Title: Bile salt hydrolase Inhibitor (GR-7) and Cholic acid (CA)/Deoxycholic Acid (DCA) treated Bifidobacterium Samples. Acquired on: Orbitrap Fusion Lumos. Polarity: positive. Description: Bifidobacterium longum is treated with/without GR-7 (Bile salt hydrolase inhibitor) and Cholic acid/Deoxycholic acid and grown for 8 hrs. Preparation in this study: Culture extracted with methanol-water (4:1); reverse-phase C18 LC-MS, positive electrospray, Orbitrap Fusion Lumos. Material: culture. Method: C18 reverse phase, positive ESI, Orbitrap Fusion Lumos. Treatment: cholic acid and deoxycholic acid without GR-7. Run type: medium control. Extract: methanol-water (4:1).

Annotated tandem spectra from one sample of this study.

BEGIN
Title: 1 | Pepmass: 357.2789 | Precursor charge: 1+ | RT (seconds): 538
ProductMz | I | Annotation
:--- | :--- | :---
67.054 | 50.2 | C5H7+
81.070 | 96.3 | C6H9+
93.070 | 66.1 | C7H9+
95.086 | 100.0 | C7H11+
105.070 | 61.0 | C8H9+
107.086 | 80.5 | C8H11+
109.101 | 74.9 | C8H13+
119.086 | 60.2 | C9H11+
121.101 | 60.0 | C9H13+
133.101 | 58.4 | C10H13+
135.117 | 66.6 | C10H15+
136.120 | 46.1 | 
147.117 | 54.2 | C11H15+
149.133 | 45.4 | C11H17+
161.133 | 45.1 | C12H17+
162.136 | 49.4 | 
216.183 | 56.1 | 
248.173 | 58.4 | 
END
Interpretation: Composition C24H37O2+; not identified further. Possibly formed in the source. Confidence 0.99.

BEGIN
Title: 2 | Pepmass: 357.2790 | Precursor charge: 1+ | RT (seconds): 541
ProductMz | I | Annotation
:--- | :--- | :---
67.054 | 9.3 | C5H7+
81.070 | 8.4 | C6H9+
95.085 | 15.5 | C7H11+
107.085 | 9.7 | C8H11+
109.101 | 10.1 | C8H13+
119.085 | 7.8 | C9H11+
121.101 | 8.0 | C9H13+
124.141 | 5.7 | 
133.101 | 10.5 | C10H13+
147.117 | 8.0 | C11H15+
149.133 | 9.2 | C11H17+
161.132 | 8.3 | C12H17+
215.180 | 11.5 | C16H23+
247.169 | 7.9 | C16H23O2+
335.122 | 6.8 | 
335.355 | 5.6 | 
340.659 | 6.2 | 
357.279 | 100.0 | precursor
END
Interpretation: Composition C24H37O2+; not identified further. Possibly formed in the source. Confidence 0.99.

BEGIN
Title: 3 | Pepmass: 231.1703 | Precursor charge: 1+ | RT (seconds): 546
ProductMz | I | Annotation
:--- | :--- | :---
55.054 | 6.6 | C4H7+
69.070 | 9.5 | C5H9+
72.081 | 38.3 | C4H10N+
86.096 | 100.0 | C5H12N+
118.086 | 2.2 | 
128.062 | 8.5 | 
129.065 | 24.0 | C5H9N2O2+
144.007 | 2.4 | 
145.065 | 3.4 | 
146.068 | 7.1 | 
162.046 | 11.6 | 
172.030 | 4.8 | 
189.037 | 5.4 | 
190.040 | 21.7 | 
213.261 | 2.1 | 
216.043 | 7.7 | 
221.078 | 2.2 | 
231.171 | 3.4 | precursor
END
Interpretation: Ion C11H23N2O3+, likely [M+H]+ of C11H22N2O3; structure open. Class: Carboxylic acids and derivatives. Confidence 0.98.

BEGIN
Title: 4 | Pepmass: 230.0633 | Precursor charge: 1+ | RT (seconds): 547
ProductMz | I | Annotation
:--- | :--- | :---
70.065 | 1.3 | 
115.054 | 0.9 | C9H7+
117.070 | 2.3 | C9H9+
128.062 | 18.4 | C10H8+•
144.057 | 1.1 | 
145.065 | 9.3 | C10H9O+ (loss of C3H3NS)
146.019 | 1.3 | 
155.049 | 2.0 | C11H7O+ (loss of C2H5NS)
155.060 | 1.2 | 
161.042 | 9.1 | C10H9S+ (loss of C3H3NO)
171.026 | 2.8 | C11H7S+ (loss of C2H5NO)
189.037 | 16.5 | C11H9OS+ (loss of C2H3N)
197.084 | 0.6 | 
198.091 | 0.6 | 
212.053 | 0.6 | 
214.032 | 0.6 | 
215.040 | 5.9 | C12H9NOS+•
230.064 | 100.0 | precursor
END
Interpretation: Composition C13H12NOS+; not identified further. Class: Benzothiazoles. Confidence 1.00.

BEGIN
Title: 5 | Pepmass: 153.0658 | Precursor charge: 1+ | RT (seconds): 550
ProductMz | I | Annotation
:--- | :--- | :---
53.039 | 7.5 | C4H5+
67.042 | 2.3 | 
80.049 | 7.7 | C5H6N+ (loss of C2H3NO2)
82.065 | 2.6 | C5H8N+ (loss of C2HNO2)
84.044 | 3.7 | C4H6NO+ (loss of C3H3NO)
92.049 | 30.3 | C6H6N+ (loss of CH3NO2)
95.013 | 2.7 | C5H3O2+ (loss of C2H6N2)
96.044 | 5.3 | C5H6NO+ (loss of C2H3NO)
108.044 | 9.9 | C6H6NO+ (loss of CH3NO)
109.009 | 2.2 | 
110.060 | 11.6 | C6H8NO+ (loss of HNCO)
122.024 | 4.6 | C6H4NO2+ (loss of CH5N)
126.055 | 15.9 | C6H8NO2+ (loss of HCN)
135.092 | 3.1 | 
136.039 | 2.9 | C7H6NO2+ (loss of NH3)
153.066 | 100.0 | precursor
END
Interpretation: N1-Methyl-2-pyridone-5-carboxamide, Cn1cc(C(N)=O)ccc1=O or a close isomer (C7H8N2O2, [M+H]+). Confidence 0.96.
Ranked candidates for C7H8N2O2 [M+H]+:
48% N1-Methyl-2-pyridone-5-carboxamide, Cn1cc(C(N)=O)ccc1=O
52% none of these

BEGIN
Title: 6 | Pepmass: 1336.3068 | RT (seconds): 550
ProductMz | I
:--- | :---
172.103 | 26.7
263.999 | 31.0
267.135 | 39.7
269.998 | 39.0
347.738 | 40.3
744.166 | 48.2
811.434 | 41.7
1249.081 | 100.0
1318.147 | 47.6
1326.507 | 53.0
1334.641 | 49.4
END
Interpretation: No confident match or formula.

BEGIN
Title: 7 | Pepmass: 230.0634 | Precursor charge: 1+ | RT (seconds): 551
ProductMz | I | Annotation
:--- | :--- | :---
70.065 | 2.4 | 
99.080 | 1.5 | 
109.101 | 0.9 | 
117.070 | 1.4 | C9H9+
117.074 | 0.7 | 
128.062 | 14.1 | C10H8+•
142.086 | 1.2 | 
144.957 | 0.7 | 
145.065 | 6.8 | C10H9O+ (loss of C3H3NS)
146.018 | 1.0 | 
155.049 | 1.1 | C11H7O+ (loss of C2H5NS)
157.876 | 0.6 | 
161.042 | 7.7 | C10H9S+ (loss of C3H3NO)
171.026 | 2.4 | C11H7S+ (loss of C2H5NO)
186.037 | 0.8 | C11H8NS+ (loss of C2H4O)
189.037 | 13.2 | C11H9OS+ (loss of C2H3N)
215.040 | 6.3 | C12H9NOS+•
230.064 | 100.0 | precursor
END
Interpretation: Composition C13H12NOS+; not identified further. Class: Benzothiazoles. Confidence 1.00.

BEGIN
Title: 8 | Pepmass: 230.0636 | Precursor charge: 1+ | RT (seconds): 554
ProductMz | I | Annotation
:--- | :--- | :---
56.083 | 1.1 | 
62.045 | 1.2 | 
67.054 | 1.2 | C5H7+
70.065 | 5.2 | 
71.068 | 1.7 | 
81.070 | 1.2 | 
100.067 | 1.3 | 
117.070 | 2.0 | C9H9+
128.062 | 17.8 | C10H8+•
142.086 | 1.5 | 
145.065 | 8.4 | C10H9O+ (loss of C3H3NS)
159.027 | 1.1 | C10H7S+ (loss of C3H5NO)
161.042 | 8.8 | C10H9S+ (loss of C3H3NO)
171.026 | 3.7 | C11H7S+ (loss of C2H5NO)
180.005 | 1.0 | 
189.037 | 15.2 | C11H9OS+ (loss of C2H3N)
215.040 | 6.7 | C12H9NOS+•
230.064 | 100.0 | precursor
END
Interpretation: Composition C13H12NOS+; not identified further. Confidence 1.00.

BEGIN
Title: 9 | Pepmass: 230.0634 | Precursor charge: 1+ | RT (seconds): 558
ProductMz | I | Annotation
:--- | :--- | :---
53.893 | 1.2 | 
70.065 | 4.7 | 
71.068 | 2.0 | 
99.080 | 1.7 | 
128.062 | 14.2 | C10H8+•
142.086 | 1.4 | 
144.057 | 1.4 | C10H8O+•
144.108 | 1.4 | 
145.065 | 7.6 | C10H9O+ (loss of C3H3NS)
161.042 | 7.4 | C10H9S+ (loss of C3H3NO)
171.026 | 3.2 | C11H7S+ (loss of C2H5NO)
173.130 | 1.3 | 
189.037 | 13.7 | C11H9OS+ (loss of C2H3N)
212.128 | 1.8 | 
215.040 | 3.8 | C12H9NOS+•
221.930 | 1.3 | 
230.064 | 100.0 | precursor
END
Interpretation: Composition C13H12NOS+; not identified further. Confidence 1.00.

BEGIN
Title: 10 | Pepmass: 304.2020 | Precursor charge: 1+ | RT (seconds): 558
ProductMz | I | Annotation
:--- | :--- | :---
136.063 | 2.2 | 
137.071 | 3.7 | C7H9N2O+
162.102 | 2.8 | 
177.089 | 3.3 | 
190.097 | 3.4 | C10H12N3O+
192.112 | 2.1 | 
208.144 | 2.0 | 
218.093 | 3.9 | C11H12N3O2+ (loss of C6H14)
219.100 | 9.5 | C11H13N3O2+•
248.139 | 72.2 | C13H18N3O2+ (loss of C4H8)
275.163 | 5.3 | 
304.202 | 100.0 | precursor
END
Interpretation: Ion C17H26N3O2+, likely [M+H]+ of C17H25N3O2; structure open. Confidence 0.87.

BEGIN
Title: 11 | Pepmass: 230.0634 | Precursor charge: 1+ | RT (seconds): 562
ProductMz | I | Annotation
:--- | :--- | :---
70.034 | 2.0 | 
70.065 | 5.6 | 
71.068 | 4.6 | 
85.874 | 1.8 | 
128.062 | 18.0 | C10H8+•
142.086 | 3.0 | 
145.065 | 6.4 | C10H9O+ (loss of C3H3NS)
156.064 | 2.1 | 
161.042 | 11.2 | C10H9S+ (loss of C3H3NO)
189.037 | 14.5 | C11H9OS+ (loss of C2H3N)
215.040 | 6.3 | C12H9NOS+•
230.064 | 100.0 | precursor
END
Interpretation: Composition C13H12NOS+; not identified further. Confidence 1.00.

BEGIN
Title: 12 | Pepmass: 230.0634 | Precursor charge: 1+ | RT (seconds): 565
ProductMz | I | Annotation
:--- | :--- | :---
55.018 | 2.1 | C3H3O+
58.065 | 2.8 | 
70.065 | 5.6 | 
112.968 | 2.2 | 
121.864 | 2.0 | 
128.062 | 21.2 | C10H8+•
145.065 | 8.2 | C10H9O+ (loss of C3H3NS)
161.042 | 9.1 | C10H9S+ (loss of C3H3NO)
189.037 | 15.2 | C11H9OS+ (loss of C2H3N)
204.102 | 2.2 | 
215.040 | 5.0 | C12H9NOS+•
230.064 | 100.0 | precursor
END
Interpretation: Composition C13H12NOS+; not identified further. Confidence 1.00.

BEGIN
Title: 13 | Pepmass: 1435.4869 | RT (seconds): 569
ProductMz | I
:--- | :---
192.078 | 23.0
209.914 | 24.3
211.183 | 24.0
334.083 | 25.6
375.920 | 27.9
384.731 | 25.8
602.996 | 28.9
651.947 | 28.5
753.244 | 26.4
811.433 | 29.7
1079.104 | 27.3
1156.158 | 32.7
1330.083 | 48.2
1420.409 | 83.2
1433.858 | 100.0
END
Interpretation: Not annotated.

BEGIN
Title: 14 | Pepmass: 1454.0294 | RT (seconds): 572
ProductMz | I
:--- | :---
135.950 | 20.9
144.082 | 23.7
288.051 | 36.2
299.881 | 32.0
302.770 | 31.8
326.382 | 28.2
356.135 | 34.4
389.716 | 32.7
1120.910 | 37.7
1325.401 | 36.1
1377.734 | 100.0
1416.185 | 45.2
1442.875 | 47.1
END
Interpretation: Not annotated.

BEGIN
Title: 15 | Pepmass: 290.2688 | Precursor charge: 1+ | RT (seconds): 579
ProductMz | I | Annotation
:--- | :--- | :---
57.070 | 4.1 | C4H9+
58.065 | 3.5 | C3H8N+
71.086 | 2.0 | C5H11+
74.060 | 5.8 | C3H8NO+
88.076 | 18.7 | C4H10NO+
96.086 | 0.9 | 
118.086 | 5.4 | C5H12NO2+
122.081 | 5.6 | C4H12NO3+
198.236 | 0.8 | 
242.248 | 37.5 | C15H32NO+ (loss of CH4O2)
272.260 | 1.5 | 
290.269 | 100.0 | precursor
END
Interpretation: Ion C16H36NO3+, likely [M+H]+ of C16H35NO3; structure open. Class: Organonitrogen compounds. Confidence 0.88.
Ranked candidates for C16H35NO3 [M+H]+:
49% N,N-bis(2-hydroxyethyl)dodecan-1-amine oxide, CCCCCCCCCCCC[N+]([O-])(CCO)CCO
51% none of these

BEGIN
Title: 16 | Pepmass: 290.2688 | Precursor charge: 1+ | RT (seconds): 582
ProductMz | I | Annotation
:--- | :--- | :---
57.070 | 3.3 | C4H9+
58.065 | 2.3 | C3H8N+
74.060 | 3.6 | C3H8NO+
88.076 | 16.5 | C4H10NO+
88.879 | 2.0 | 
118.086 | 3.4 | C5H12NO2+
122.081 | 5.6 | C4H12NO3+
142.902 | 1.9 | 
163.012 | 1.8 | 
242.248 | 36.8 | C15H32NO+ (loss of CH4O2)
242.752 | 1.7 | 
272.258 | 2.6 | C16H34NO2+ (loss of H2O)
290.269 | 100.0 | precursor
END
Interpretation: Composition C16H36NO3+; not identified further. Class: Organonitrogen compounds. Confidence 0.99.

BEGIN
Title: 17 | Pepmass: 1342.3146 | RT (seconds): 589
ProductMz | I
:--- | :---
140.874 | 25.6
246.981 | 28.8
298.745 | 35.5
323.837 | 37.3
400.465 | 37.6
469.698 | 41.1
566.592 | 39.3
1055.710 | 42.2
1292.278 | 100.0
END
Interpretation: No annotation.

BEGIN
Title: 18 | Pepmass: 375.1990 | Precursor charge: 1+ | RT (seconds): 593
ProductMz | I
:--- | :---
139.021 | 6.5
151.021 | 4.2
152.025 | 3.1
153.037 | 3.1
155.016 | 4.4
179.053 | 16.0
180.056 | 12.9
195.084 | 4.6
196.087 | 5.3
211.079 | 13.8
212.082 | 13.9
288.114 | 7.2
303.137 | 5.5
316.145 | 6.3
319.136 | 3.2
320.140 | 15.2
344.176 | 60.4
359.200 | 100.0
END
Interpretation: No confident match or formula.

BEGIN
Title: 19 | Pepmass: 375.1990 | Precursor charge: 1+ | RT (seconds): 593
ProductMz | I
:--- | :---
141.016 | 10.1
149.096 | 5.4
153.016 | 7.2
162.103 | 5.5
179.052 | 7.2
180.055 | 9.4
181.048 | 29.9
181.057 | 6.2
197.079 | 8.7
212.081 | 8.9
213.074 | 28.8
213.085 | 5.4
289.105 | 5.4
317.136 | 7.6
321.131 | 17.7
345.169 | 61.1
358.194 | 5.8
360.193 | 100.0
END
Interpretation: Unknown.

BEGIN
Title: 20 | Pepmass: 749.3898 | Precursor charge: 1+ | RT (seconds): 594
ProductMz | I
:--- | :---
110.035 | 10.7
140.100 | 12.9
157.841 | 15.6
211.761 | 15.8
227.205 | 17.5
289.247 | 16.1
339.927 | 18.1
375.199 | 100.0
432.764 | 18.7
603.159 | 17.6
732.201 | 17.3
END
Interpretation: Unknown.

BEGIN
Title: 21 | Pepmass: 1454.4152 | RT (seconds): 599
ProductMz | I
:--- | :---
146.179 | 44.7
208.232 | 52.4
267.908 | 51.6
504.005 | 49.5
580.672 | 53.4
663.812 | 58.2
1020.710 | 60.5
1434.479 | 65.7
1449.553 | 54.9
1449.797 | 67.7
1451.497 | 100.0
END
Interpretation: Unknown.

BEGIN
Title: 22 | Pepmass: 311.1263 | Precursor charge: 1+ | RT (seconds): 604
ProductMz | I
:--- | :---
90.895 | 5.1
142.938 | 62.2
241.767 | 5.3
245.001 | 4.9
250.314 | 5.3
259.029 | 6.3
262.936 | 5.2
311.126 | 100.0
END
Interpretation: Unknown.

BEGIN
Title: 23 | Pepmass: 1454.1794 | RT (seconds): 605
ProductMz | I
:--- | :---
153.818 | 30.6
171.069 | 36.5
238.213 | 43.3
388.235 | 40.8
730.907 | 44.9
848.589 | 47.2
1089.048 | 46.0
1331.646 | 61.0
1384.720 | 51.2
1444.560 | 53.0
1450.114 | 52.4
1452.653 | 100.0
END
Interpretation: Unassigned.

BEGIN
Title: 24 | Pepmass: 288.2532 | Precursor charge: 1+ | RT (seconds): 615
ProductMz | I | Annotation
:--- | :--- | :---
57.070 | 5.3 | C4H9+
70.065 | 21.3 | C4H8N+
71.085 | 3.3 | C5H11+
88.076 | 76.7 | C4H10NO+
106.086 | 100.0 | C4H12NO2+
227.200 | 43.4 | C14H27O2+ (loss of C2H7NO)
270.243 | 3.5 | C16H32NO2+ (loss of H2O)
288.253 | 29.0 | precursor
END
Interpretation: [M+H]+ of Lauryl diethanolamide (C16H33NO3); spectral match. CCCCCCCCCCCC(=O)N(CCO)CCO Branching and double-bond position are not determined by this spectrum. (Lipids and lipid-like molecules / Fatty Acyls)

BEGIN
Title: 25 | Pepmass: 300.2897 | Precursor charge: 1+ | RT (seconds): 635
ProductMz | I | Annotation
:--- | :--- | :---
57.070 | 5.3 | C4H9+
58.065 | 15.6 | C3H8N+
71.085 | 2.5 | C5H11+
85.101 | 1.3 | C6H13+
104.070 | 15.3 | C4H10NO2+
300.290 | 100.0 | precursor
END
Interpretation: Composition C18H38NO2+; not identified further. Confidence 1.00.
Ranked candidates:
6% laurcetium, CCCCCCCCCCCC[N+](C)(C)CC(=O)OCC as [M]+
4% carboxymethyl-dimethyl-tetradecylazanium, CCCCCCCCCCCCCC[N+](C)(C)CC(=O)O as [M+H]+
90% none of these

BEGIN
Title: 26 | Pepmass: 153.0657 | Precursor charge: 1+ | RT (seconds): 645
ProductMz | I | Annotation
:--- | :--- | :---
53.039 | 10.3 | C4H5+
65.038 | 2.8 | 
80.049 | 12.3 | C5H6N+ (loss of C2H3NO2)
82.065 | 2.3 | 
84.044 | 2.7 | C4H6NO+ (loss of C3H3NO)
84.934 | 1.9 | 
85.865 | 2.2 | 
92.049 | 29.7 | C6H6N+ (loss of CH3NO2)
95.013 | 4.2 | C5H3O2+ (loss of C2H6N2)
96.044 | 4.8 | 
108.044 | 8.4 | C6H6NO+ (loss of CH3NO)
110.060 | 10.6 | 
122.024 | 2.7 | 
126.055 | 13.4 | 
131.019 | 2.1 | 
136.039 | 2.5 | C7H6NO2+ (loss of NH3)
153.066 | 100.0 | precursor
END
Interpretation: Level 3: C7H8N2O2 | [M+H]+ | Cn1ccc(=O)c(C(=N)O)c1 or isomer. Compound class: Organoheterocyclic compounds > Pyridines and derivatives.

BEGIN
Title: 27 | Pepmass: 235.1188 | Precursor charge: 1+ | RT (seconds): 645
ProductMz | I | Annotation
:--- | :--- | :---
63.058 | 3.9 | 
63.898 | 3.9 | 
70.065 | 14.4 | C4H8N+
81.045 | 5.3 | C4H5N2+
82.052 | 8.6 | 
110.071 | 50.3 | C5H8N3+
162.103 | 7.0 | C9H12N3+ (loss of C2H3NO2)
199.250 | 4.0 | 
204.133 | 4.6 | 
235.119 | 100.0 | precursor
END
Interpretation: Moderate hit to Cyclo(his-pro), O=C1NC(Cc2cnc[nH]2)C(=O)N2CCCC12; C11H14N4O2 as [M+H]+. The formula is firmer than the structure. Belongs to Organic acids and derivatives > Carboxylic acids and derivatives.

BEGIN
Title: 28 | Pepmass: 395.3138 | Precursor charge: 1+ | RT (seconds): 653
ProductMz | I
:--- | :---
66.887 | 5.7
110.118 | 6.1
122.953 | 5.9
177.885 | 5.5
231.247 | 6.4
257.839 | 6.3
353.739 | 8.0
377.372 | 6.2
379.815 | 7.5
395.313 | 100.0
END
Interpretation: Not annotated.

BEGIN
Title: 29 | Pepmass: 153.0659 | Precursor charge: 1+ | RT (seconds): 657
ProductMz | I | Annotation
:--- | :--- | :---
53.039 | 10.1 | C4H5+
56.988 | 2.3 | 
65.038 | 2.3 | C5H5+ (loss of C2H4N2O2)
66.096 | 2.3 | 
67.041 | 3.7 | 
78.034 | 3.4 | C5H4N+ (loss of C2H5NO2)
80.049 | 13.7 | C5H6N+ (loss of C2H3NO2)
84.044 | 2.7 | C4H6NO+ (loss of C3H3NO)
92.049 | 35.1 | C6H6N+ (loss of CH3NO2)
95.013 | 2.5 | C5H3O2+ (loss of C2H6N2)
96.045 | 3.5 | C5H6NO+ (loss of C2H3NO)
96.068 | 2.9 | 
108.044 | 11.1 | C6H6NO+ (loss of CH3NO)
110.060 | 13.9 | C6H8NO+ (loss of HNCO)
122.024 | 4.3 | C6H4NO2+ (loss of CH5N)
126.055 | 14.1 | C6H8NO2+ (loss of HCN)
143.977 | 2.4 | 
153.066 | 100.0 | precursor
END
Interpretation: N1-Methyl-2-pyridone-5-carboxamide, Cn1cc(C(N)=O)ccc1=O or a close isomer (C7H8N2O2, [M+H]+). Confidence 0.96.
Ranked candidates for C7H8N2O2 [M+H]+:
47% N1-Methyl-2-pyridone-5-carboxamide, Cn1cc(C(N)=O)ccc1=O
53% none of these
